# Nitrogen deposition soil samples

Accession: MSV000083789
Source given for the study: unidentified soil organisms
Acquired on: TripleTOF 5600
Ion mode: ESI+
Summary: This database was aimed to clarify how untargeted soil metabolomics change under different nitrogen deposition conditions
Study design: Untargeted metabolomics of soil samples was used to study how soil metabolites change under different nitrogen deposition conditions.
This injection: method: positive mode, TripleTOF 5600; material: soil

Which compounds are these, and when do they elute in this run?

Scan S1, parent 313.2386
strong (>30%): 67.0556 79.0535 [C6H7+] 81.0702 [C6H9+] 91.0546 [C7H7+] 93.0710 [C7H9+] 105.0691 [C8H9+] 119.0840 121.1017 [C9H13+] 123.1167 [C9H15+] 147.1167 [C11H15+] 151.1140 163.1059 165.1270 [C11H17O+] 277.2208
Which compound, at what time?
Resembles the [M+H-H2O]+ spectrum of FA 18:2;O3 (m/z 311.2217); the precursor differs by +H2. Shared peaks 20, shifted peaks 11. Ion formula C18H33O4+. The formula is firmer than the structure. Eluted at 5.1 min.

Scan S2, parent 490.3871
strong (>30%): 195.0398 201.1636 [C15H21+] 409.3343 427.3281 437.3411 [C30H45O2+ (loss of 2 H2O + NH3)] 455.3533 [C30H47O3+ (loss of H2O + NH3)]
medium (5-30%): 116.9706 121.1050 191.1793 [C14H23+] 247.1733 409.3672 [C26H49O3+ (loss of C4H3NO)] 437.3588
weak (<5%): 107.0816
Annotation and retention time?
The ion is C30H52NO4+. Eluted at 6.8 min.

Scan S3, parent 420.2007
strong (>30%): 119.0490 [C8H7O+] 283.1200 [C17H17NO3+•]
medium (5-30%): 91.0556 129.0556 [C6H9O3+] 149.0203 265.1056 [C14H17O5+] 385.1577 385.2593
weak (<5%): 83.0536 99.0418 111.0434 [C6H7O2+] 147.0656 [C6H11O4+] 221.1896 341.0662
Annotation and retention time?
The ion is C22H30NO7+. Eluted at 5.3 min.

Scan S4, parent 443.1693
strong (>30%): 383.1494 [C22H23O6+ (loss of C2H4O2)]
medium (5-30%): 247.0753 [C17H11O2+] 263.1069 [C18H15O2+] 276.0815 291.0961 293.0894 319.0953 321.1144 [C20H17O4+] 322.1190 323.1294 [C20H19O4+] 350.1128 351.1221 [C21H19O5+ (loss of C3H8O3)] 353.1059 368.1100
Annotation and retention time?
The ion is C24H27O8+. Eluted at 3.6 min.

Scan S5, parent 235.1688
strong (>30%): 57.0702 [C4H9+] 179.1053 [C11H15O2+ (loss of C4H8)] 235.1682 [precursor]
medium (5-30%): 41.0418 45.0351 73.0278 [C3H5O2+] 163.0854
weak (<5%): 95.0479 [C6H7O+] 101.0597 [C5H9O2+] 123.0410 137.0950
Which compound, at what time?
The ion is C15H23O2+. Eluted at 6.7 min.
Chance of each structure for C15H22O2 [M+H]+: 3,5-Ditert-butyl-4-hydroxybenzaldehyde, CC(C)(C)c1cc(C=O)cc(C(C)(C)C)c1O: 30%; 3,5-Di-tert-butylsalicylaldehyde, CC(C)(C)c1cc(C=O)c(O)c(C(C)(C)C)c1: 10%; other: 60%

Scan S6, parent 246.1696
strong (>30%): 87.0442 [C4H7O2+]
medium (5-30%): 43.0211 118.0857 [C5H12NO2+] 160.1360 204.1237 [C9H18NO4+ (loss of C3H6)] 246.1657
weak (<5%): 46.0672 72.9379 85.0321 98.9799 114.9641 155.0679 183.1002 [C10H15O3+ (loss of C2H9NO)] 228.0567
Annotation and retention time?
The ion is C12H24NO4+. Eluted at 2.3 min.

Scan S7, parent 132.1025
strong (>30%): 44.0541 72.9389 86.0968 [C5H12N+ (loss of CH2O2)]
medium (5-30%): 41.0413 43.0573 55.9363 56.0498 [C3H6N+ (loss of C3H8O2)] 57.0605 69.0708 [C5H9+ (loss of CH5NO2)] 90.9032
weak (<5%): 41.0463 43.0203 55.0591 71.9560
Which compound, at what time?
Ion C6H14NO2+, likely [M+H]+ of C6H13NO2; structure open. Eluted at 1.1 min.
Chance of each structure for C6H13NO2 [M+H]+: Isoleucine, CCC(C)C(N)C(=O)O: 39%; Leucine, CC(C)CC(N)C(=O)O: 6%; other: 55%

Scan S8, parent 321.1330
strong (>30%): 159.0437 [C10H7O2+] 207.0651 [C11H11O4+]
medium (5-30%): 103.0551 [C8H7+] 159.1084 193.0416 195.0715 275.1356
weak (<5%): 81.0711 91.0561 131.0501 [C9H7O+] 149.0246
What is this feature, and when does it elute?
Tentative: mycophenolic acid (C17H20O6, [M+H]+), COc1c(C)c2c(c(O)c1CC=C(C)CCC(=O)O)C(=O)OC2, or a close isomer. Eluted at 4.8 min.

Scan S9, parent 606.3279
strong (>30%): 191.0713 [C11H11O3+] 209.0807 [C11H13O4+] 223.0946 293.1364 [C16H21O5+]
medium (5-30%): 85.0660 [C5H9O+] 177.0557 [C10H9O3+] 193.0858 [C11H13O3+] 280.2690 294.2508 309.1388 318.2432 [C20H32NO2+] 423.1859 [C21H29NO8+•] 455.2188 490.2027
Annotation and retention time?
The ion is C32H48NO10+. Eluted at 7.0 min.

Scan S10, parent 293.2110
strong (>30%): 95.0854 [C7H11+] 293.2107 [precursor]
medium (5-30%): 67.0551 [C5H7+] 69.0699 [C5H9+] 79.0543 [C6H7+] 81.0707 [C6H9+] 91.0538 [C7H7+] 93.0701 [C7H9+] 105.0739 109.0655 [C7H9O+] 111.0431 [C6H7O2+] 119.0827 131.0854 [C10H11+] 137.0965 [C9H13O+]
What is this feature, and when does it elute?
The ion is C18H29O3+. Class: Fatty Acyls. Eluted at 7.0 min.

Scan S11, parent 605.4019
strong (>30%): 588.3752 [C31H50N5O6+ (loss of NH3)]
medium (5-30%): 185.1631 213.1588 [C11H21N2O2+] 263.1385 [C14H19N2O3+] 277.1543 [C15H21N2O3+] 331.2016 [C19H27N2O3+] 376.2195 [C15H30N5O6+] 390.2503 [C20H32N5O3+] 425.3165 [C27H41N2O2+] 447.2977 475.2857 [C29H37N3O3+•] 489.3013 543.3401 560.3907
Which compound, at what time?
Ion C31H53N6O6+, likely [M+NH4]+ of C31H49N5O6; structure open. Eluted at 6.1 min.

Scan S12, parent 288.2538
strong (>30%): 81.0693 [C6H9+] 95.0855 [C7H11+] 106.0831 227.2000 [C14H27O2+ (loss of C2H7NO)] 253.2165 [C16H29O2+ (loss of H2O + NH3)]
medium (5-30%): 55.0545 [C4H7+] 67.0570 88.0766 123.1165 [C9H15+] 135.1113 245.1025
Annotation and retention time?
The ion is C16H34NO3+. Eluted at 6.9 min.

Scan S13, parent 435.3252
strong (>30%): 389.3224 [C29H41+ (loss of CH2O2)] 435.3258 [precursor]
medium (5-30%): 105.0713 121.1021 [C9H13+] 133.1022 [C10H13+] 149.1307 159.1150 161.1352 175.1476 [C13H19+] 199.1456 201.1659 213.1649 [C16H21+] 239.1810 [C18H23+] 267.2123 [C20H27+]
Annotation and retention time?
The ion is C30H43O2+. Eluted at 7.0 min.

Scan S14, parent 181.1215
strong (>30%): 67.0541 [C5H7+] 77.0387 [C6H5+] 79.0553 [C6H7+] 81.0705 [C6H9+] 91.0548 [C7H7+ (loss of C4H10O2)] 93.0688 [C7H9+ (loss of C4H8O2)] 95.0872 105.0696 [C8H9+ (loss of C3H8O2)] 116.9313 135.1167 [C10H15+ (loss of CH2O2)] 163.1101 181.1238 [precursor]
medium (5-30%): 98.9716 107.0859 [C8H11+ (loss of C3H6O2)]
What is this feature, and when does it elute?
Ion C11H17O2+, likely [M+H]+ of C11H16O2; structure open. Eluted at 4.6 min.
Chance of each structure for C11H16O2 [M+H]+: Dihydroactinidiolide, CC1(C)CCCC2(C)OC(=O)C=C12: 11%; other: 89%

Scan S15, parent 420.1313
strong (>30%): 193.0495 [C10H9O4+] 237.0777 [C15H11NO2+•] 341.0669 [C18H13O7+ (loss of C2H9NO2)] 385.0930 [C20H17O8+ (loss of H2O + NH3)]
medium (5-30%): 80.0512 149.0235 [C8H5O3+] 171.1389
weak (<5%): 67.0535
Identity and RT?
The ion is C20H22NO9+. Eluted at 4.5 min.

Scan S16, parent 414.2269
strong (>30%): 263.1279 [C15H19O4+]
medium (5-30%): 69.0354 111.0468 119.0852 [C9H11+] 129.0553 [C6H9O3+] 135.0798 [C9H11O+] 200.0683 396.2580 397.2000 [C24H29O5+ (loss of NH3)]
weak (<5%): 81.0722 83.0486 100.1117 107.0855 [C8H11+] 265.0526
Annotation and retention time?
Ion C24H32NO5+, likely [M+NH4]+ of C24H28O5; structure open. Eluted at 6.9 min.

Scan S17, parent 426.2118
strong (>30%): 183.1166 [C14H15+]
medium (5-30%): 143.0880 155.0854 [C12H11+] 168.0939 [C13H12+•] 201.1274 [C14H17O+] 211.1129 [C15H15O+] 229.1230 [C15H17O2+]
weak (<5%): 141.0728 153.0687 [C12H9+] 157.1025 181.1013 187.1120 193.1043 247.1335
Identity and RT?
Ion C21H32NO8+, likely [M+NH4]+ of C21H28O8; structure open. Eluted at 3.8 min.

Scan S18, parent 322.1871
strong (>30%): 69.0342 [C4H5O+] 83.0504 [C5H7O+] 101.0599 [C5H9O2+] 119.0684
medium (5-30%): 55.0583 59.0509 87.0436 [C4H7O2+] 115.0760 [C6H11O2+] 169.0834 173.0824 [C11H11NO+•] 187.0973 [C9H15O4+] 201.1143 [C13H15NO+•] 219.1242 [C10H19O5+] 305.1499
Identity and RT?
Ion C14H28NO7+, likely [M+NH4]+ of C14H24O7; structure open. Class: Carboxylic acids and derivatives. Eluted at 4.2 min.
Chance of each structure for C14H24O7 [M+NH4]+: COC(=O)CC(C)OC(=O)CC(C)OC(=O)CC(C)OC: 14%; CCC(CC(=O)OC(C)CC(=O)OC)OC(=O)CC(C)O (in silico): 3%; other: 83%

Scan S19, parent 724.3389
strong (>30%): 155.0695 [C8H11O3+] 345.1541 [C16H25O8+] 724.3398 [precursor]
medium (5-30%): 69.0356 241.1074 [C12H17O5+] 259.1190 [C12H19O6+] 277.1276 [C12H21O7+] 327.1499 363.1516 [C12H27O12+] 363.1731 [C27H23O+] 431.1934 [C20H31O10+] 517.2278 [C24H37O12+] 621.2742 [C28H45O15+] 707.3131 [C32H51O17+ (loss of NH3)]
Which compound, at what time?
Ion C32H54NO17+, likely [M+NH4]+ of C32H50O17; structure open. Eluted at 5.2 min.
Chance of each structure for C32H50O17 [M+NH4]+: CC(O)CC(=O)OC(C)CC(=O)OC(C)CC(=O)OC(C)CC(=O)OC(C)CC(=O)OC(C)CC(=O)OC(C)CC(=O)OC(C)CC(=O)O (in silico): 18%; other: 82%

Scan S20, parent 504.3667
strong (>30%): 405.3146 [C29H41O+ (loss of CH9NO4)] 469.3350 487.3419 [C30H47O5+ (loss of NH3)]
medium (5-30%): 161.1338 171.1151 175.1491 [C13H19+] 187.1476 [C14H19+] 189.1629 [C14H21+] 201.1601 235.1703 [C15H23O2+] 387.3001 423.3170 433.3110 [C30H41O2+ (loss of H9NO3)] 451.3191 [C30H43O3+ (loss of 2 H2O + NH3)]
Annotation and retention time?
Ion C30H50NO5+, likely [M+NH4]+ of C30H46O5; structure open. Eluted at 6.6 min.

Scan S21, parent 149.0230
strong (>30%): 65.0384 [C5H5+ (loss of C3O3)] 121.0274 [C7H5O2+ (loss of CO)] 149.0219 [precursor]
medium (5-30%): 57.9347 105.0726 133.0098
What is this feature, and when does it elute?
The ion is C8H5O3+. May be an in-source fragment. Eluted at 5.6 min.

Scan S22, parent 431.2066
strong (>30%): 133.0645 [C9H9O+]
medium (5-30%): 105.0693 [C8H9+] 297.1288 [C22H17O+] 431.2113 [precursor]
weak (<5%): 83.0459 107.0809 111.0437 129.0541 135.0727 279.1341 297.1417
Which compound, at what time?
Ion C24H31O7+, likely [M+H]+ of C24H30O7; structure open. Eluted at 5.9 min.

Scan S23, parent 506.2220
strong (>30%): 163.0726 195.1006 [C11H15O3+]
medium (5-30%): 73.0286 [C3H5O2+] 97.0305 115.0386 [C5H7O3+] 127.0327 144.0639 145.0547 154.0630 [C8H10O3+•] 241.0729 [C14H11NO3+•] 294.1121 295.0963 417.2095 [C20H33O9+ (loss of C2H3NO3)] 488.1858
Which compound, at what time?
Ion C22H36NO12+, likely [M+NH4]+ of C22H32O12; structure open. Eluted at 3.4 min.
Chance of each structure for C22H32O12 [M+NH4]+: C=CCc1cc(OC)c(OC2OC(COC3OCC(O)C(O)C3O)C(O)C(O)C2O)c(OC)c1 (in silico): 12%; other: 88%

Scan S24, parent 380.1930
strong (>30%): 69.0343 [C4H5O+] 87.0460 155.0693 [C8H11O3+] 173.0788 259.1211 [C15H17NO3+•]
medium (5-30%): 84.9658 102.1268 105.0568 117.0669 131.0679 191.0950 [C11H13NO2+•] 277.1205 327.1629 [C13H27O9+ (loss of C3H3N)] 345.1657
Annotation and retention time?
The ion is C16H30NO9+. Eluted at 3.8 min.

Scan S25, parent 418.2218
strong (>30%): 105.0698 [C8H9+] 119.0860 [C9H11+] 121.0637 [C8H9O+] 129.0564 135.0804 [C9H11O+]
medium (5-30%): 69.0326 [C4H5O+] 93.0703 [C7H9+] 107.0849 [C8H11+] 111.0435 [C6H7O2+] 133.0569 147.0636 201.1147 401.1819 401.2025
Which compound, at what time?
The ion is C23H32NO6+. Eluted at 5.7 min.

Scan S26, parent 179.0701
strong (>30%): 77.0399 79.0565 91.0547 [C7H7+ (loss of C3H4O3)] 119.0498 [C8H7O+ (loss of C2H4O2)] 147.0448 [C9H7O2+ (loss of CH4O)] 161.0597 [C10H9O2+ (loss of H2O)]
medium (5-30%): 65.0406 105.0692 [C8H9+ (loss of C2H2O3)] 107.0512 110.0356 [C6H6O2+•] 118.0401 [C8H6O+•] 133.0640 [C9H9O+ (loss of CH2O2)] 136.0498 146.0345
Annotation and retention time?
Ion C10H11O3+, likely [M+H]+ of C10H10O3; structure open. Eluted at 3.1 min.
Chance of each structure for C10H10O3 [M+H]+: Coniferyl aldehyde, COc1cc(C=CC=O)ccc1O: 12%; 3-(3-hydroxy-4-methoxyphenyl)prop-2-enal, COc1ccc(C=CC=O)cc1O: 8%; 7-methoxy-2H-chromen-8-ol, COc1ccc2c(c1O)OCC=C2: 3%; other: 77%

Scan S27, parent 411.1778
strong (>30%): 217.0835 [C11H14NaO3+]
medium (5-30%): 100.1155 351.1750
Which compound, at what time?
The ion is C22H28NaO6+. Eluted at 5.9 min.

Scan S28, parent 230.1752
strong (>30%): 55.0563 67.0553 [C5H7+] 69.0709 [C5H9+] 79.0539 [C6H7+] 81.0710 [C6H9+] 83.0858 [C6H11+] 93.0696 [C7H9+] 107.0862 [C8H11+] 149.1312 166.1579 [C11H20N+ (loss of CH2O2 + H2O)] 194.1527 [C12H20NO+ (loss of 2 H2O)] 212.1630 [C12H22NO2+ (loss of H2O)]
medium (5-30%): 72.9375 91.0547 [C7H7+]
Annotation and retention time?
Ion C12H24NO3+, likely [M+H]+ of C12H23NO3; structure open. Eluted at 4.4 min.
Chance of each structure for C12H23NO3 [M+H]+: 12-amino-12-oxododecanoic acid, NC(=O)CCCCCCCCCCC(=O)O (in silico): 20%; other: 80%

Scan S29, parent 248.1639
strong (>30%): 77.0370 105.0342 [C7H5O+]
medium (5-30%): 69.0711 [C5H9+] 93.0672
weak (<5%): 84.9611
Annotation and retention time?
The ion is C15H22NO2+. Eluted at 4.8 min.

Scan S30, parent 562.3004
strong (>30%): 131.0495 [C9H7O+] 161.0598 [C10H9O2+] 163.0754 [C10H11O2+] 179.0709 [C10H11O3+] 291.1009 [C19H15O3+] 323.1325 [C13H23O9+] 393.1701
medium (5-30%): 147.0436 [C9H7O2+] 259.0756 [C18H11O2+] 263.1257 425.2015 [C21H31NO8+•] 517.3599 545.2634 545.3582
Which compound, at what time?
The ion is C30H44NO9+. Eluted at 6.7 min.

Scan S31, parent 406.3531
strong (>30%): 406.3513 [precursor]
medium (5-30%): 132.1007 [C6H14NO2+] 314.3064 [C19H40NO2+ (loss of C3H8O3)]
weak (<5%): 60.0831 72.0860 93.0699 [C7H9+] 118.0867 [C5H12NO2+] 129.0687 [C10H9+] 183.0864 251.0011 270.2734 300.2863 321.2662 388.3406 [C22H46NO4+ (loss of H2O)]
Identity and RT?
Tentative composition C22H48NO5+. Eluted at 6.6 min.
